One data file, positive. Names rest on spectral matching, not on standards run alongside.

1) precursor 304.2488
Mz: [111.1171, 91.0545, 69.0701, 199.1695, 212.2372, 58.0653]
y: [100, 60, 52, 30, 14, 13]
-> The ion is C16H34NO4+. Class: Carboxylic acids and derivatives. Estimated probability 0.99. RT 0.7 min. CE 40.
Assigned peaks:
212.2372 = C14H30N+ loss of C2H4O4
199.1695 = C12H23O2+ loss of C4H11NO2
111.1171 = C8H15+ loss of C8H19NO4
91.0545 = C7H7+
69.0701 = C5H9+

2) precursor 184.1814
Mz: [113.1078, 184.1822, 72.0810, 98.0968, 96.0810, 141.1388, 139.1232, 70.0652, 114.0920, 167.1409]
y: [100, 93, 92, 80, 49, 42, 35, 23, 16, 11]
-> The ion is C10H22N3+. Estimated probability 0.99. RT 0.7 min. CE 40.
Ranked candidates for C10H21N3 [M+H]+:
N'-(3,4,5,6-tetrahydro-2H-azepin-7-yl)butane-1,4-diamine, NCCCCNC1=NCCCCC1: 0.17
other: 0.83
Assigned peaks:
184.1822 = C10H22N3+ precursor
141.1388 = C8H17N2+ loss of C2H5N
139.1232 = C8H15N2+ loss of C2H7N
113.1078 = C6H13N2+ loss of C4H9N
98.0968 = C6H12N+ loss of C4H10N2
96.0810 = C6H10N+ loss of C4H12N2
72.0810 = C4H10N+ loss of C6H12N2
70.0652 = C4H8N+ loss of C6H14N2

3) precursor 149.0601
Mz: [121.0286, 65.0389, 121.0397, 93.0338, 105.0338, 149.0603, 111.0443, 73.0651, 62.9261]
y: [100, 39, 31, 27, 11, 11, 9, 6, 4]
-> The ion is C9H9O2+. Estimated probability 1.00. RT 0.7 min. CE 40.
Ranked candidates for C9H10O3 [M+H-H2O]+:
Ethyl salicylate, CCOC(=O)c1ccccc1O: 0.20
2-Ethoxybenzoic acid, CCOc1ccccc1C(=O)O: 0.03
other: 0.77
Assigned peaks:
149.0603 = C9H9O2+ precursor
121.0286 = C7H5O2+ loss of C2H4
111.0443 = C6H7O2+ loss of C3H2
105.0338 = C7H5O+ loss of C2H4O
93.0338 = C6H5O+ loss of C3H4O
65.0389 = C5H5+ loss of C4H4O2

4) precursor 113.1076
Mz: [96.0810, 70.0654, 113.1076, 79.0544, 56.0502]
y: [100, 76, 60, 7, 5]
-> The ion is C6H13N2+. Estimated probability 1.00. RT 0.7 min. CE 40.
Ranked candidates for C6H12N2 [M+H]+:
2,4,5-trimethyl-2,3-dihydro-1H-imidazole, CC1=C(C)NC(C)N1: 0.03
5,6-dimethyl-1,2,3,6-tetrahydropyrazine, CC1=NCCNC1C: 0.03
1,2,3,6,7,8-hexahydro-1,4-diazocine, C1=NCCNCCC1: 0.03
1-[(2R)-pyrrolidin-2-yl]ethanimine, CC(=N)C1CCCN1: 0.03
other: 0.88
Assigned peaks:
113.1076 = C6H13N2+ precursor
96.0810 = C6H10N+ loss of NH3
70.0654 = C4H8N+ loss of C2H5N
56.0502 = C3H6N+ loss of C3H7N

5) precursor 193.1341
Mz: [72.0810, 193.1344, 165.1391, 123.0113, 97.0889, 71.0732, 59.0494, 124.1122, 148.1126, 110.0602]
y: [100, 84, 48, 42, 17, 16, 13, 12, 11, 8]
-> The ion is C11H17N2O+. Estimated probability 0.94. RT 0.7 min. CE 40.
Assigned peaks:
193.1344 = C11H17N2O+ precursor
165.1391 = C10H17N2+ loss of CO
148.1126 = C10H14N+ loss of CH3NO
124.1122 = C8H14N+ loss of C3H3NO
110.0602 = C6H8NO+ loss of C5H9N
72.0810 = C4H10N+ loss of C7H7NO
59.0494 = C3H7O+ loss of C8H10N2

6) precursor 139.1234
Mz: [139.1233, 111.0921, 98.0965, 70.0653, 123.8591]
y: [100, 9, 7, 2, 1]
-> The ion is C8H15N2+. Estimated probability 1.00. RT 0.7 min. CE 40.
Assigned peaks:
139.1233 = C8H15N2+ precursor
111.0921 = C6H11N2+ loss of C2H4
98.0965 = C6H12N+ loss of C2H3N
70.0653 = C4H8N+ loss of C4H7N

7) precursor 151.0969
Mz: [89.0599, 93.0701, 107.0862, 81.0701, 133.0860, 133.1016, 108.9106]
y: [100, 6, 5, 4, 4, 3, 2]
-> The ion is C6H15O4+. Estimated probability 1.00. RT 0.7 min. CE 40.
Assigned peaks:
133.0860 = C6H13O3+ loss of H2O
89.0599 = C4H9O2+ loss of C2H6O2

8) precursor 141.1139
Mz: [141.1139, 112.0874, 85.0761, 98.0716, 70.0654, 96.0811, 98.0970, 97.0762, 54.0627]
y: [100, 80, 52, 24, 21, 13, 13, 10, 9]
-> C6H13N4+; most likely C6H12N4 as [M+H]+. No structure assigned. Estimated probability 0.98. RT 0.7 min. CE 40.
Ranked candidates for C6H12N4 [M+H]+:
Methenamine, C1N2CN3CN1CN(C2)C3: 0.30
1,3,5,7-tetrazatricyclo[5.1.1.13,5]decane, C1N2CN1CN1CN(C1)C2: 0.07
1,2,3,4,5,6,7,8-octahydropyrazino[2,3-b]pyrazine, C1CNC2=C(N1)NCCN2: 0.06
other: 0.57
Assigned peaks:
141.1139 = C6H13N4+ precursor
112.0874 = C5H10N3+ loss of CH3N
98.0716 = C4H8N3+ loss of C2H5N
97.0762 = C5H9N2+ loss of CH4N2
85.0761 = C4H9N2+ loss of C2H4N2
70.0654 = C4H8N+ loss of C2H5N3

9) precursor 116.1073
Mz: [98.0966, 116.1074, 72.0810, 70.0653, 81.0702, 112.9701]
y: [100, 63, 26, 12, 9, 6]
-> The ion is C6H14NO+. Estimated probability 1.00. RT 0.7 min. CE 40.
Assigned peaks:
116.1074 = C6H14NO+ precursor
98.0966 = C6H12N+ loss of H2O
81.0702 = C6H9+ loss of H2O + NH3
72.0810 = C4H10N+ loss of C2H4O
70.0653 = C4H8N+ loss of C2H6O

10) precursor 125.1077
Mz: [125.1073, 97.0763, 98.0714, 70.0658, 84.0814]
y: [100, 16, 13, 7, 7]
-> The ion is C7H13N2+. Estimated probability 0.99. RT 0.7 min. CE 40.
Assigned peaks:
125.1073 = C7H13N2+ precursor
97.0763 = C5H9N2+ loss of C2H4
84.0814 = C5H10N+ loss of C2H3N
70.0658 = C4H8N+ loss of C3H5N

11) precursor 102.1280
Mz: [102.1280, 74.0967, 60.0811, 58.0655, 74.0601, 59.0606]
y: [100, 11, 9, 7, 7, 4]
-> The ion is C6H16N+. Class: Organonitrogen compounds. Estimated probability 1.00. RT 0.8 min. CE 40.
Assigned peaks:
102.1280 = C6H16N+ precursor
74.0967 = C4H12N+ loss of C2H4
60.0811 = C3H10N+ loss of C3H6
58.0655 = C3H8N+ loss of C3H8

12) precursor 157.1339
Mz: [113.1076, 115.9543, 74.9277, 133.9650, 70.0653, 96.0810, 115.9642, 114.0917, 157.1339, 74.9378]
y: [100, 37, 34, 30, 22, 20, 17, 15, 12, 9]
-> The ion is C8H17N2O+. Estimated probability 0.95. RT 0.8 min. CE 40.
Assigned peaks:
157.1339 = C8H17N2O+ precursor
114.0917 = C6H12NO+ loss of C2H5N
113.1076 = C6H13N2+ loss of C2H4O
96.0810 = C6H10N+ loss of C2H7NO
70.0653 = C4H8N+ loss of C4H9NO

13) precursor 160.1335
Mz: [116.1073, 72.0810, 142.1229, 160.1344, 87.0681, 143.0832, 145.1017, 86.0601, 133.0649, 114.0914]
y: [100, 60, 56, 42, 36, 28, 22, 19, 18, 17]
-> The ion is C8H18NO2+. Estimated probability 1.00. RT 0.8 min. CE 40.
Assigned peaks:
160.1344 = C8H18NO2+ precursor
142.1229 = C8H16NO+ loss of H2O
116.1073 = C6H14NO+ loss of C2H4O
114.0914 = C6H12NO+ loss of C2H6O
86.0601 = C4H8NO+ loss of C4H10O
72.0810 = C4H10N+ loss of C4H8O2

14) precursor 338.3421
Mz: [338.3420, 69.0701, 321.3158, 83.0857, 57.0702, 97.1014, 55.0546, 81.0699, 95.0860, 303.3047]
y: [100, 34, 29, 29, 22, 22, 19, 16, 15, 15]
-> C22H43NO, seen as [M+H]+: FA 22:1 amide. Double-bond position and branching are not determined. RT 0.8 min. CE 40.
Assigned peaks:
338.3420 = C22H44NO+ precursor
321.3158 = C22H41O+ loss of NH3
303.3047 = C22H39+ loss of H2O + NH3
97.1014 = C7H13+
95.0860 = C7H11+
83.0857 = C6H11+
81.0699 = C6H9+
69.0701 = C5H9+
57.0702 = C4H9+
55.0546 = C4H7+

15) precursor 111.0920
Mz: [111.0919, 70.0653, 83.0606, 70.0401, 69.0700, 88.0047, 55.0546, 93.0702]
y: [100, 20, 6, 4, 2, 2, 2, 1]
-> The ion is C6H11N2+. Estimated probability 0.99. RT 0.8 min. CE 40.
Assigned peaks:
111.0919 = C6H11N2+ precursor
83.0606 = C4H7N2+ loss of C2H4
70.0653 = C4H8N+ loss of C2H3N
69.0700 = C5H9+ loss of CH2N2
55.0546 = C4H7+ loss of C2H4N2

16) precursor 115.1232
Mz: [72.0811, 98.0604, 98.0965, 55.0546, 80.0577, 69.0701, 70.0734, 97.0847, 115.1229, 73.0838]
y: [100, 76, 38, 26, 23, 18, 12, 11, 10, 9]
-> The ion is C6H15N2+. Estimated probability 1.00. RT 0.8 min. CE 40.
Assigned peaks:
115.1229 = C6H15N2+ precursor
98.0965 = C6H12N+ loss of NH3
72.0811 = C4H10N+ loss of C2H5N
69.0701 = C5H9+ loss of CH6N2
55.0546 = C4H7+ loss of C2H8N2

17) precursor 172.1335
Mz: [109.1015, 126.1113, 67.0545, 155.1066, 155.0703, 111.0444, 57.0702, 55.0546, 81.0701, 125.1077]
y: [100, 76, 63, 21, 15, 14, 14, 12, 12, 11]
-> The ion is C9H18NO2+. Estimated probability 1.00. RT 0.8 min. CE 40.
Assigned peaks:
155.1066 = C9H15O2+ loss of NH3
109.1015 = C8H13+ loss of CH5NO2
81.0701 = C6H9+ loss of C3H9NO2
67.0545 = C5H7+ loss of C4H11NO2
57.0702 = C4H9+ loss of C5H9NO2
55.0546 = C4H7+ loss of C5H11NO2

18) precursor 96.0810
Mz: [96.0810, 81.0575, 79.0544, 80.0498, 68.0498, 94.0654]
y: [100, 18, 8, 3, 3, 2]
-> The ion is C6H10N+. Estimated probability 1.00. RT 0.8 min. CE 40.
Assigned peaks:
96.0810 = C6H10N+ precursor
80.0498 = C5H6N+ loss of CH4
79.0544 = C6H7+ loss of NH3
68.0498 = C4H6N+ loss of C2H4

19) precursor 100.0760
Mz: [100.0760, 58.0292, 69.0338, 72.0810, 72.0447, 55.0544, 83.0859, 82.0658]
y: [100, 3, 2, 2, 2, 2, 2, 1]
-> The ion is C5H10NO+. Estimated probability 0.99. RT 0.8 min. CE 40.
Assigned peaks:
100.0760 = C5H10NO+ precursor
82.0658 = C5H8N+ loss of H2O
72.0810 = C4H10N+ loss of CO
72.0447 = C3H6NO+ loss of C2H4
69.0338 = C4H5O+ loss of CH5N
58.0292 = C2H4NO+ loss of C3H6
55.0544 = C4H7+ loss of CH3NO

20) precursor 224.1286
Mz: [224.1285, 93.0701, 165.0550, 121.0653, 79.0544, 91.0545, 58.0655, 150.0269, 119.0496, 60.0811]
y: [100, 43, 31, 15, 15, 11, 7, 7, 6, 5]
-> The ion is C12H18NO3+. Estimated probability 1.00. RT 0.8 min. CE 40.
Ranked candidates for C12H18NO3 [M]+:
tyrosine betaine, C[N+](C)(C)C(Cc1ccc(O)cc1)C(=O)O: 0.10
C[N+](C)(C)CC(OC(=O)O)c1ccccc1 (in silico): 0.05
other: 0.85
Assigned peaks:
224.1285 = C12H18NO3+ precursor
165.0550 = C9H9O3+ loss of C3H9N
121.0653 = C8H9O+ loss of C4H9NO2
119.0496 = C8H7O+ loss of C4H11NO2
93.0701 = C7H9+ loss of C5H9NO3
91.0545 = C7H7+ loss of C5H11NO3
79.0544 = C6H7+ loss of C6H11NO3
60.0811 = C3H10N+ loss of C9H8O3
58.0655 = C3H8N+ loss of C9H10O3

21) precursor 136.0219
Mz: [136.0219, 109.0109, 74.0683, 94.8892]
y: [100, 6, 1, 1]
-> The ion is C7H6NS+. Estimated probability 0.99. RT 0.8 min. CE 40.
Assigned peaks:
136.0219 = C7H6NS+ precursor
109.0109 = C6H5S+ loss of HCN

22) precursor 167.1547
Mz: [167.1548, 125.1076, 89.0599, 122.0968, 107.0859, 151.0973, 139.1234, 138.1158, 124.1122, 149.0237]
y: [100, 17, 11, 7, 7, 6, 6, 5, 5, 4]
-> The ion is C10H19N2+. Estimated probability 0.96. RT 0.8 min. CE 40.
Assigned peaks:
167.1548 = C10H19N2+ precursor
139.1234 = C8H15N2+ loss of C2H4
125.1076 = C7H13N2+ loss of C3H6
124.1122 = C8H14N+ loss of C2H5N
122.0968 = C8H12N+ loss of C2H7N
107.0859 = C8H11+ loss of C2H8N2

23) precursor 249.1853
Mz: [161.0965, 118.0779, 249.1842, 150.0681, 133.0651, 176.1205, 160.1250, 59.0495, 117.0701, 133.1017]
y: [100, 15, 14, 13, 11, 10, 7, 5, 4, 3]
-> The ion is C16H25O2+. Estimated probability 0.98. RT 0.8 min. CE 40.
Assigned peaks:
249.1842 = C16H25O2+ precursor
161.0965 = C11H13O+ loss of C5H12O
150.0681 = C9H10O2+•
133.0651 = C9H9O+ loss of C7H16O
118.0779 = C9H10+•
59.0495 = C3H7O+ loss of C13H18O

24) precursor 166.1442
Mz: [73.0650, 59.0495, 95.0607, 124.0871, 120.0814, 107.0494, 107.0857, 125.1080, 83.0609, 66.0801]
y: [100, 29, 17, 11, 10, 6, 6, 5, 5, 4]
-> C7H20NO3+; most likely C7H16O3 as [M+NH4]+. No structure assigned. Class: Organooxygen compounds. Estimated probability 0.91. RT 0.8 min. CE 40.
Ranked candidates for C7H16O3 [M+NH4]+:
1-(1-methoxypropan-2-yloxy)propan-2-ol, COCC(C)OCC(C)O: 0.09
1-(2-methoxypropoxy)propan-2-ol, COC(C)COCC(C)O: 0.04
2-(1-methoxypropan-2-yloxy)propan-1-ol, COCC(C)OC(C)CO: 0.04
1-ethoxy-2-(2-methoxyethoxy)ethane, CCOCCOCCOC: 0.03
other: 0.80
Assigned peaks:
73.0650 = C4H9O+ loss of C3H11NO2
59.0495 = C3H7O+ loss of C4H13NO2

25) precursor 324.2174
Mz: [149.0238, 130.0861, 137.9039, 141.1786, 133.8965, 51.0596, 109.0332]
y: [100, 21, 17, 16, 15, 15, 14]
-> The ion is C18H30NO4+. Class: Benzene and substituted derivatives. Estimated probability 0.93. RT 0.8 min. CE 40.
Assigned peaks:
149.0238 = C8H5O3+ loss of C10H25NO

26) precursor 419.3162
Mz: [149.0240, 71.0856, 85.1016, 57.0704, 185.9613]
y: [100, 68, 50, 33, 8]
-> The ion is C26H43O4+. Class: Benzene and substituted derivatives. Estimated probability 1.00. RT 0.8 min. CE 40.
Assigned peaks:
149.0240 = C8H5O3+
85.1016 = C6H13+
71.0856 = C5H11+
57.0704 = C4H9+

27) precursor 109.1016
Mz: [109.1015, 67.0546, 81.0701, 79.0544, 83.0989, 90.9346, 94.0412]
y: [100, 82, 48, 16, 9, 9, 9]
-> The ion is C8H13+. Estimated probability 1.00. RT 0.8 min. CE 40.
Assigned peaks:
109.1015 = C8H13+ precursor
81.0701 = C6H9+ loss of C2H4
79.0544 = C6H7+ loss of C2H6
67.0546 = C5H7+ loss of C3H6

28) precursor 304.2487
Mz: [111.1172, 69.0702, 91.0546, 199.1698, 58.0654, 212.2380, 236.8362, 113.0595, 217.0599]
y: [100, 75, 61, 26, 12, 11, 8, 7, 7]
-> The ion is C16H34NO4+. Class: Carboxylic acids and derivatives. Estimated probability 0.99. RT 0.8 min. CE 40.
Assigned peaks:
212.2380 = C14H30N+ loss of C2H4O4
199.1698 = C12H23O2+ loss of C4H11NO2
113.0595 = C6H9O2+ loss of C10H25NO2
111.1172 = C8H15+ loss of C8H19NO4
91.0546 = C7H7+
69.0702 = C5H9+

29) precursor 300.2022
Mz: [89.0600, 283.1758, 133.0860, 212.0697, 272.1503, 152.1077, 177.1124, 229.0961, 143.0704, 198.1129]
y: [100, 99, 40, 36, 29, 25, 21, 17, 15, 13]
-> The ion is C12H30NO7+. Class: Organooxygen compounds. Estimated probability 0.99. RT 0.9 min. CE 40.
Assigned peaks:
283.1758 = C12H27O7+ loss of NH3
198.1129 = C10H16NO3+ loss of C2H14O4
152.1077 = C9H14NO+ loss of C3H16O6
143.0704 = C7H11O3+ loss of C5H19NO4
133.0860 = C6H13O3+ loss of C6H17NO4
89.0600 = C4H9O2+

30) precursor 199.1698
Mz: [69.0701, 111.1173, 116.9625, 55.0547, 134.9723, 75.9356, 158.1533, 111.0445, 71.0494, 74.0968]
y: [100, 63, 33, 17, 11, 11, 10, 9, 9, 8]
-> The ion is C12H23O2+. Estimated probability 1.00. RT 0.9 min. CE 40.
Assigned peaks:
111.1173 = C8H15+ loss of C4H8O2
71.0494 = C4H7O+ loss of C8H16O
69.0701 = C5H9+ loss of C7H14O2
55.0547 = C4H7+ loss of C8H16O2

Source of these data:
Acquired on: Thermo Q Exactive HF-X Orbitrap
Study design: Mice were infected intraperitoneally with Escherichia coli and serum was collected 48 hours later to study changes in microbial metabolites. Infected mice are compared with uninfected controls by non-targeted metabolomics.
Method: positive ion data-dependent MS/MS
Run type: pooled QC
Sample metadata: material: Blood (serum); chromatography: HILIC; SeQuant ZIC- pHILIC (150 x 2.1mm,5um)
Project: Aromatic Microbial Metabolite Hippuric Acid Potentiates Pro-Inflammatory Responses in Macrophages through TLR-MyD88 Signaling and Lipid Remodeling - Non-targeted metabolomics of C57BL/6 mice infected with Escherichia coli
Repository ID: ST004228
